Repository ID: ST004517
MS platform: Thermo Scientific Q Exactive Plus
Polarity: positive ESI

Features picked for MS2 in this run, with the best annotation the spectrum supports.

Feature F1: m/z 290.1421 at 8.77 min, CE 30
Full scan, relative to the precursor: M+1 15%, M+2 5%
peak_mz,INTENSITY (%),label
67.0547,15,C5H7+
81.0701,11,C6H9+
96.0807,17,C6H10N+
107.0856,26,C8H11+
109.1012,100,C8H13+
122.0269,92,C3H8NO2S+
133.1011,42,
151.1117,30,C10H15O+
166.0860,13,C9H12NO2+
169.1220,14,C10H17O2+
Assignment: Ion C13H24NO4S+, likely [M+H]+ of C13H23NO4S; structure open. (p = 0.94)

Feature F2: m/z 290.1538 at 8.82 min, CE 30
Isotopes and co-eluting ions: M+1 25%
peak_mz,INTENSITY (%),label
56.0501,4,C3H6N+
82.0653,15,C5H8N+
96.0807,71,C6H10N+
109.1012,6,C8H13+
122.0271,6,
182.0967,7,C13H12N+
207.0805,15,C15H11O+ loss of C5H9N
221.0961,5,C16H13O+ loss of C4H7N
261.1275,4,C19H17O+ loss of CH3N
290.1540,100,C20H20NO+ (precursor)
Assignment: Best ion formula, uncertain: C20H20NO+. (p = 0.82)

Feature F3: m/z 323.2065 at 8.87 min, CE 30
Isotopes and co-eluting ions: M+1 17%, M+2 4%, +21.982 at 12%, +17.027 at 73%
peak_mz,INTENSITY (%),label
57.0341,6,C3H5O+
59.0497,100,C3H7O+
87.0442,2,
97.0651,2,
101.0597,3,
103.0754,4,C5H11O2+
115.0754,16,C6H11O2+
117.0911,26,C6H13O2+
131.0702,31,C6H11O3+
175.1330,4,
Assignment: Ion C15H31O7+, likely [M+H]+ of C15H30O7; structure open. (p = 0.96).
Candidates for C15H30O7 [M+H]+, with the chance of each: CC(O)COC(C)COC(C)COC(C)COC(C)C(=O)O (in silico) (0.16); CC(O)COC(C)COC(C)COC(C)COCCC(=O)O (0.03); none of these (0.81)

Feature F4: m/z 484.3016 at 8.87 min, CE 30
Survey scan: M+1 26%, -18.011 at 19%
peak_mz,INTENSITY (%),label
69.0702,3,
83.0605,3,C4H7N2+
89.0599,5,
95.0602,3,C5H7N2+
110.0713,47,C5H8N3+
133.0862,3,
156.0768,31,C6H10N3O2+
157.1221,3,
438.2953,8,C23H40N3O5+ loss of CH2O2
484.3014,100,C24H42N3O7+ (precursor)
Assignment: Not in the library, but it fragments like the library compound (CCCCCCCCCCCC(=O)NC(Cc1c[nH]cn1)C(=O)O) offset by +146.0579 = +C6H10O4. So [M+H]+ of C24H41N3O7. Treat the relationship as a lead only.

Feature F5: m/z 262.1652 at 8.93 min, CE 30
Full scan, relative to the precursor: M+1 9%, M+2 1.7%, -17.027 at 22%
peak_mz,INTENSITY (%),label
67.0547,7,C5H7+
109.1012,8,C8H13+
111.0441,24,C6H7O2+
135.1171,7,C10H15+
153.1275,11,C10H17O+
163.1118,23,C11H15O+ loss of CH9NO4
181.1222,34,C11H17O2+ loss of CH7NO3
191.1065,46,C12H15O2+ loss of H9NO3
209.1165,13,C12H17O3+ loss of 2 H2O + NH3
227.1277,100,C12H19O4+ loss of H2O + NH3
Assignment: Ion C12H24NO5+, likely [M+NH4]+ of C12H20O5; structure open. (p = 0.98).
Candidates for C12H20O5 [M+NH4]+, with the chance of each: 4-Oxododecanedioic acid, O=C(O)CCCCCCCC(=O)CCC(=O)O (0.30); 6-Oxododecanedioic acid, O=C(O)CCCCCC(=O)CCCCC(=O)O (0.04); none of these (0.66)

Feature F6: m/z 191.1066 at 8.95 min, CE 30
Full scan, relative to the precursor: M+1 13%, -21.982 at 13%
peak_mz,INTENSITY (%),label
68.0716,39,
121.1009,28,C9H13+ loss of C3H2O2
131.0857,20,C10H11+ loss of C2H4O2
135.1168,22,C10H15+ loss of C2O2
145.1009,47,C11H13+ loss of CH2O2
149.0965,21,C10H13O+ loss of C2H2O
163.1117,100,C11H15O+ loss of CO
167.9772,36,
173.0960,33,C12H13O+ loss of H2O
191.1065,81,C12H15O2+ (precursor)
Assignment: The ion is C12H15O2+. (p = 1.00)

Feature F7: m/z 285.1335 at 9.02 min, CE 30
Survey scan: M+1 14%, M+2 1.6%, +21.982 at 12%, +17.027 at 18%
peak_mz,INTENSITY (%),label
121.0648,22,C8H9O+
125.0599,27,C7H9O2+
165.0551,41,C9H9O3+
167.0703,100,C9H11O3+
207.1018,70,C12H15O3+ loss of C2H6O3
211.0606,26,C10H11O5+ loss of C4H10O
223.1331,52,C13H19O3+ loss of CH2O3
243.1131,22,
249.1115,33,C14H17O4+ loss of 2 H2O
267.1230,37,C14H19O5+ loss of H2O
Assignment: Ion C14H21O6+, likely [M+H]+ of C14H20O6; structure open. (p = 0.95).
Candidates for C14H20O6 [M+H]+, with the chance of each: Cc1c(CCCC(C)O)oc(CCC(=O)O)c1C(=O)O (0.11); Rhytismatone A, CCCCCCCC(O)=C1C(=O)CC(C(=O)O)OC1=O (0.03); CCCCC(O)c1oc(CCC(=O)O)c(C(=O)O)c1C (in silico) (0.03); none of these (0.83)

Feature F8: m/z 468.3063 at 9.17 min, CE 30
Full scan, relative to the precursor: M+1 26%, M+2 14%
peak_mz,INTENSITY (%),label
52.0342,5,
67.0547,3,C5H7+
87.0441,3,C4H7O2+
89.0596,4,
95.0602,4,C5H7N2+
109.1010,4,C8H13+
110.0712,48,C5H8N3+
156.0768,21,C6H10N3O2+
422.3006,11,C23H40N3O4+ loss of CH2O2
468.3065,100,C24H42N3O6+ (precursor)
Assignment: Ion C24H42N3O6+, likely [M+H]+ of C24H41N3O6; structure open. (p = 0.93)

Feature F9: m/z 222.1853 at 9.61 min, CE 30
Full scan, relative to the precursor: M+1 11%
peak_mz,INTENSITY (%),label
58.0658,3,
67.9201,4,
67.9243,5,
119.0490,3,
137.0961,4,
149.0234,4,
163.0392,3,
177.1273,100,C12H17O+ loss of C2H7N
178.1327,5,
222.1853,24,C14H24NO+ (precursor)
Assignment: The ion is C14H24NO+. (p = 0.99)

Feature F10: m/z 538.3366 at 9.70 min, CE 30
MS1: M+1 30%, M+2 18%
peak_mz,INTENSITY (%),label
73.0289,20,
87.0442,26,
89.0598,53,
130.0497,27,C5H8NO3+
133.0860,37,
148.0605,63,C5H10NO4+
319.2424,25,
337.2527,42,
484.3056,100,C29H42NO5+ loss of 3 H2O
502.3153,47,C29H44NO6+ loss of 2 H2O
Assignment: Formula C29H47NO8, ion [M+H]+. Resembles Glu-CA (CC(CCC(=O)NC(CCC(=O)O)C(=O)O)C1CCC2C3C(O)CC4CC(O)CCC4(C)C3CC(O)C12C) but not peak for peak; possibly an isomer. The spectrum does not separate it from Glu-aMCA (CC(CCC(=O)NC(CCC(=O)O)C(=O)O)C1CCC2C3C(O)C(O)C4CC(O)CCC4(C)C3CCC12C).

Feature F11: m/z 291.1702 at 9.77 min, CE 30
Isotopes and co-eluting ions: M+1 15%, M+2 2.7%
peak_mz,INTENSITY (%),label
106.0653,2,
153.1271,2,
166.0862,100,C9H12NO2+
167.0894,3,
291.1697,3,C16H23N2O3+ (precursor)
Assignment: C16H23N2O3+ fits the precursor and fragments; [M+H]+ of C16H22N2O3. Structure not assigned.

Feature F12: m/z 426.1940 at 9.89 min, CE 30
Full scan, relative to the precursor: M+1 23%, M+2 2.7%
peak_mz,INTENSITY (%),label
126.0220,12,C2H8NO3S+
149.0960,7,C10H13O+
165.0911,100,C10H13O2+
177.0911,7,C11H13O2+
189.0913,8,C12H13O2+
203.1067,19,C13H15O2+
208.0637,8,C7H14NO4S+
283.1689,12,C19H23O2+
301.1800,30,C19H25O3+
426.1945,59,C21H32NO6S+ (precursor)
Assignment: Ion C21H32NO6S+, likely [M+H]+ of C21H31NO6S; structure open. (p = 0.82)

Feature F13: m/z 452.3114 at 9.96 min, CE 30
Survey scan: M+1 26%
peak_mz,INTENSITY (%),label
73.0288,6,C3H5O2+
83.0606,4,C4H7N2+
87.0442,4,C4H7O2+
89.0599,7,
95.0603,7,C5H7N2+
110.0712,52,C5H8N3+
112.0869,4,C5H10N3+
156.0768,16,C6H10N3O2+
406.3060,11,C23H40N3O3+ loss of CH2O2
452.3116,100,C24H42N3O5+ (precursor)
Assignment: Ion C24H42N3O5+, likely [M+H]+ of C24H41N3O5; structure open. (p = 0.89).
Candidates for C24H41N3O5 [M+H]+, with the chance of each: O=C(O)CCCCCCCCCCCCCCCCC(=O)NC(Cc1cnc[nH]1)C(=O)O (in silico) (0.09); O=C(CCCCCCCC1OC1CCCCCCCCO)NC(Cc1cnc[nH]1)C(=O)O (in silico) (0.05); none of these (0.86)

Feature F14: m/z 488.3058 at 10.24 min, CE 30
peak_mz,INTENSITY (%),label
73.0288,72,C3H5O2+
80.0547,13,
87.0441,24,C4H7O2+
89.0597,100,C4H9O2+
102.0674,13,
117.0545,12,C5H9O3+
133.0858,53,
177.1121,24,C8H17O4+
193.0495,15,C10H9O4+
221.1384,11,C10H21O5+
Assignment: The ion is C21H46NO11+. (p = 0.96).
Candidates, with the chance of each: CCOC(=O)CCOCCOCCOCCOCCOCCOCCOCCOCCO as [M+NH4]+ (0.13); OCCOCCOCCOCCOCCOCCOCCOCCOCCOCC1CO1 as [M+NH4]+ (0.07); NCOCCOCCOCCOCCOCCOCCOCCOCCOCCOCCO as [M+H]+ (0.03); O=CCCOCCOCCOCCOCCOCCOCCOCCOCCOCCO as [M+NH4]+ (in silico) (0.03); none of these (0.74)

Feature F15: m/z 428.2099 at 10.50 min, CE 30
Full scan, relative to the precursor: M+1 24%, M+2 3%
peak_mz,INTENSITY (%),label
89.0598,4,
123.1167,4,C9H15+
126.0220,4,
137.0961,3,
165.0911,100,C10H13O2+
166.0945,5,
276.1265,13,C12H22NO4S+
428.2103,5,C21H34NO6S+ (precursor)
Assignment: Ion C21H34NO6S+, likely [M+H]+ of C21H33NO6S; structure open. (p = 0.90).
Candidates for C21H33NO6S [M+H]+, with the chance of each: Cc1c(C)c2c(c(C)c1O)CCC(C)(CCCC(C)C(=O)NCCS(=O)(=O)O)O2 (in silico) (0.23); none of these (0.77)

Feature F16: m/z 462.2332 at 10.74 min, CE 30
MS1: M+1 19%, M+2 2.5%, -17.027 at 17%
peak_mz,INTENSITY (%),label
73.0289,9,C3H5O2+
87.0441,5,C4H7O2+
89.0598,17,C4H9O2+
102.0676,3,
133.0858,10,
163.0390,15,C9H7O3+
177.1125,3,
207.0653,100,C11H11O4+
208.0689,5,
445.2076,9,C21H33O10+ loss of NH3
Assignment: Ion C21H36NO10+, likely [M+NH4]+ of C21H32O10; structure open. (p = 0.92)

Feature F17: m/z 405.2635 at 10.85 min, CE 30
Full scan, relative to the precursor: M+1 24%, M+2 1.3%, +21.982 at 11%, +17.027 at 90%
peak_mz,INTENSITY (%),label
145.1012,17,C11H13+
159.1170,15,C12H15+
197.1327,15,C15H17+
305.2261,13,C23H29+
323.2375,36,C23H31O+ loss of CH6O4
333.2222,13,C24H29O+ loss of H8O4
341.2477,39,C23H33O2+ loss of CH2O2 + H2O
351.2321,39,C24H31O2+ loss of 3 H2O
369.2428,48,C24H33O3+ loss of 2 H2O
387.2531,100,C24H35O4+ loss of H2O
Assignment: Level 3: C24H36O5 | [M+H]+ | 3a-7,12-diketo-cholanic-acid or isomer | CC(CCC(=O)O)C1CCC2C3C(=O)CC4CC(O)CCC4(C)C3CC(=O)C12C

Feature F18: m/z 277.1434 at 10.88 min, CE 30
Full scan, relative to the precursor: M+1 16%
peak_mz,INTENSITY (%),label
165.0911,28,C10H13O2+
189.0909,23,C12H13O2+ loss of C4H8O2
203.1066,15,C13H15O2+ loss of C3H6O2
213.1272,14,C15H17O+ loss of CH2O2 + H2O
215.1067,25,C14H15O2+ loss of C2H6O2
217.1224,24,C14H17O2+ loss of C2H4O2
231.1380,100,C15H19O2+ loss of CH2O2
241.1222,32,C16H17O2+ loss of 2 H2O
259.1328,91,C16H19O3+ loss of H2O
277.1435,38,C16H21O4+ (precursor)
Assignment: Ion C16H21O4+, likely [M+H]+ of C16H20O4; structure open. (p = 0.85).
Candidates, with the chance of each: CC1=C(C)C(=O)C(CCC2(C)CCC(=O)O2)=C(C)C1=O as [M+H]+ (0.21); CC(=CCC1=C(C)C(=O)C(C)=C(C)C1=O)CCC(=O)O as [M+H]+ (0.16); Tocopheronic acid, CC1=C(C)C(=O)C(CCC(C)(O)CCC(=O)O)=C(C)C1=O as [M+H-H2O]+ (0.07); none of these (0.56)

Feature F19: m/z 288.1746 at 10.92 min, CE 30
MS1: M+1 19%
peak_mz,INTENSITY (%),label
58.0658,10,C3H8N+
70.0656,7,C4H8N+
96.0807,17,C6H10N+
97.0887,3,
110.0964,4,C7H12N+
191.0853,8,C15H11+ loss of C6H11N
196.1119,3,C14H14N+ loss of C7H8
197.1197,3,C14H15N+•
217.1016,2,C17H13+ loss of C4H9N
288.1746,100,C21H22N+ (precursor)
Assignment: C21H21N, seen as [M+H]+. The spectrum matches Cyproheptadine, CN1CCC(=C2c3ccccc3C=Cc3ccccc32)CC1 (MSI level 2). A positional isomer or stereoisomer could give the same spectrum.

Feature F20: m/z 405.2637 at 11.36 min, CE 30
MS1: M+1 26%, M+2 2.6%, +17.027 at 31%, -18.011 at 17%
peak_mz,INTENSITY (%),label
159.1169,12,C12H15+
195.1169,13,C15H15+
197.1324,12,C15H17+
243.1379,13,C16H19O2+
305.2265,35,C23H29+
323.2369,39,C23H31O+ loss of CH6O4
333.2216,16,C24H29O+ loss of H8O4
351.2321,100,C24H31O2+ loss of 3 H2O
369.2426,90,C24H33O3+ loss of 2 H2O
387.2530,75,C24H35O4+ loss of H2O
Assignment: Neutral formula C24H36O5 ([M+H]+); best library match 3a-7,12-diketo-cholanic-acid, SMILES CC(CCC(=O)O)C1CCC2C3C(=O)CC4CC(O)CCC4(C)C3CC(=O)C12C.

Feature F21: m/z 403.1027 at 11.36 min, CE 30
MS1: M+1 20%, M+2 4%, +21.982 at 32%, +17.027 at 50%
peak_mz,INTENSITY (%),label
59.0499,5,C3H7O+
89.0600,7,C4H9O2+
149.0235,30,C8H5O3+
180.1017,3,
193.0496,100,C10H9O4+
194.0531,4,
237.0759,26,C12H13O5+
341.0663,12,C18H13O7+ loss of C2H6O2
359.0759,14,C18H15O8+ loss of C2H4O
385.0913,34,C20H17O8+ loss of H2O
Assignment: The ion is C20H19O9+. Likely class: Benzene and substituted derivatives. (p = 0.99)

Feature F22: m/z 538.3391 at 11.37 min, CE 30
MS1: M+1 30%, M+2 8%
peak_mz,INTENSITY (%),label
73.0289,37,
89.0598,68,
130.0499,32,C5H8NO3+
133.0859,35,
148.0605,68,C5H10NO4+
319.2423,27,
337.2527,51,
484.3058,100,C29H42NO5+ loss of 3 H2O
502.3163,49,C29H44NO6+ loss of 2 H2O
520.3268,25,C29H46NO7+ loss of H2O
Assignment: Formula C29H47NO8, ion [M+H]+. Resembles Glu-CA (CC(CCC(=O)NC(CCC(=O)O)C(=O)O)C1CCC2C3C(O)CC4CC(O)CCC4(C)C3CC(O)C12C) but not peak for peak; possibly an isomer. The spectrum does not separate it from Glu-aMCA (CC(CCC(=O)NC(CCC(=O)O)C(=O)O)C1CCC2C3C(O)C(O)C4CC(O)CCC4(C)C3CCC12C).

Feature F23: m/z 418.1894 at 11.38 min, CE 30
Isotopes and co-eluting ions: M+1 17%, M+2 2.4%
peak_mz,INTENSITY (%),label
95.0856,9,C7H11+
109.1013,17,C8H13+
122.0271,17,
165.0911,100,C10H13O2+
173.1174,23,C9H17O3+
245.0479,68,C10H13O5S+
285.0793,15,C13H17O5S+
321.2063,31,C19H29O4+ loss of H3NO3S
383.1523,36,C19H27O6S+ loss of H2O + NH3
401.1629,12,C19H29O7S+ loss of NH3
Assignment: The ion is C19H32NO7S+. (p = 0.99)

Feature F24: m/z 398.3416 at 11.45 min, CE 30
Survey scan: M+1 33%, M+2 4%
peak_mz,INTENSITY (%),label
98.0964,2,C6H12N+
381.3137,1,C27H41O+ loss of NH3
398.3415,100,C27H44NO+ (precursor)
Assignment: The ion is C27H44NO+. (p = 0.97)

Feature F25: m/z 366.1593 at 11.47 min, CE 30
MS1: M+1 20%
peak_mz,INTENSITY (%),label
69.0706,4,C5H9+
73.0289,3,
99.0440,4,C5H7O2+
101.0598,2,
117.0546,6,C5H9O3+
182.0494,81,C6H8N5S+
194.0494,33,C7H8N5S+
250.1120,100,C11H16N5S+
251.1147,4,
366.1595,68,C16H24N5O3S+ (precursor)
Assignment: Ion C16H24N5O3S+, likely [M+H]+ of C16H23N5O3S; structure open. Likely class: Purine nucleosides. (p = 0.95).
Candidates for C16H23N5O3S [M+H]+, with the chance of each: CSc1nc(NCC=C(C)C)c2ncn(C3CC(O)C(CO)O3)c2n1 (in silico) (0.19); none of these (0.81)

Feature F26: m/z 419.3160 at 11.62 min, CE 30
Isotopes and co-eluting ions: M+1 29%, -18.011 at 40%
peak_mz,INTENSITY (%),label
67.8925,34,
89.0597,26,
95.0854,42,C7H11+
145.1011,33,C11H13+
251.1792,38,
347.2733,35,C26H35+ loss of H8O4
365.2836,87,C26H37O+ loss of 3 H2O
383.2948,100,C26H39O2+ loss of 2 H2O
401.3072,51,
419.3159,54,C26H43O4+ (precursor)
Assignment: The ion is C26H43O4+. (p = 0.98)

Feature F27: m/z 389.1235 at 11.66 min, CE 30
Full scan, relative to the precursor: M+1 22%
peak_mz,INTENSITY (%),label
59.0497,3,C3H7O+
89.0598,3,C4H9O2+
313.0710,4,C17H13O6+ loss of C3H8O2
341.0662,4,C18H13O7+ loss of C2H8O
353.2477,6,
359.0761,63,C18H15O8+ loss of C2H6
360.0798,5,
371.2594,4,
374.0994,17,C19H18O8+•
389.1231,100,C20H21O8+ (precursor)
Assignment: Ion C20H21O8+, likely [M+H]+ of C20H20O8; structure open. Likely class: Flavonoids. (p = 0.95)

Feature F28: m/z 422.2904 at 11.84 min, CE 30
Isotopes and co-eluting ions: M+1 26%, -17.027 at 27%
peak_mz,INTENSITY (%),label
89.0597,16,
184.0441,24,
206.0575,65,C11H10O4+•
243.1379,17,
333.2217,13,C24H29O+ loss of H11NO4
351.2320,42,C24H31O2+ loss of H9NO3
369.2423,100,C24H33O3+ loss of 2 H2O + NH3
387.2529,55,C24H35O4+ loss of H2O + NH3
405.2637,28,C24H37O5+ loss of NH3
422.2913,46,C24H40NO5+ (precursor)
Assignment: Ion C24H40NO5+, likely [M+NH4]+ of C24H36O5; structure open. (p = 0.95).
Candidates for C24H36O5 [M+NH4]+, with the chance of each: 12alpha-hydroxy-3,7-diketocholanic acid, CC(CCC(=O)O)C1CCC2C3C(=O)CC4CC(=O)CCC4(C)C3CC(O)C12C (0.21); 6,7-diketolithocholic acid, CC(CCC(=O)O)C1CCC2C3C(=O)C(=O)C4CC(O)CCC4(C)C3CCC12C (0.05); CC(CCC(=O)O)C1CCC2C3CC(=O)C4=CC(O)CCC4(C)C3CC(O)C12C (0.03); none of these (0.71)

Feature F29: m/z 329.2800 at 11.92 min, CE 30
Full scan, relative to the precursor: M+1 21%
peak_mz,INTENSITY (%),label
84.0810,100,C5H10N+
98.9841,16,
129.1025,2,C6H13N2O+
130.0863,11,C6H12NO2+
147.1128,6,C6H15N2O2+
174.9918,3,
266.2481,12,C17H32NO+ loss of CH5NO2
329.2800,45,C18H37N2O3+ (precursor)
Assignment: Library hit: Lauroyl Lysine; C18H36N2O3; [M+H]+; CCCCCCCCCCCC(=O)NCCCCC(N)C(=O)O. The isomer Lys-C12:0 fits about as well.

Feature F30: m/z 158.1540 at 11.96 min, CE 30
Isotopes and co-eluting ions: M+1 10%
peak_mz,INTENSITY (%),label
55.9349,2,
57.0705,14,C4H9+
102.0912,47,C5H12NO+ loss of C4H8
103.0947,1,
116.1067,1,
125.0021,1,
128.9508,2,
146.9611,2,
158.1539,100,C9H20NO+ (precursor)
Assignment: Ion C9H20NO+, likely [M+H]+ of C9H19NO; structure open. (p = 0.96)
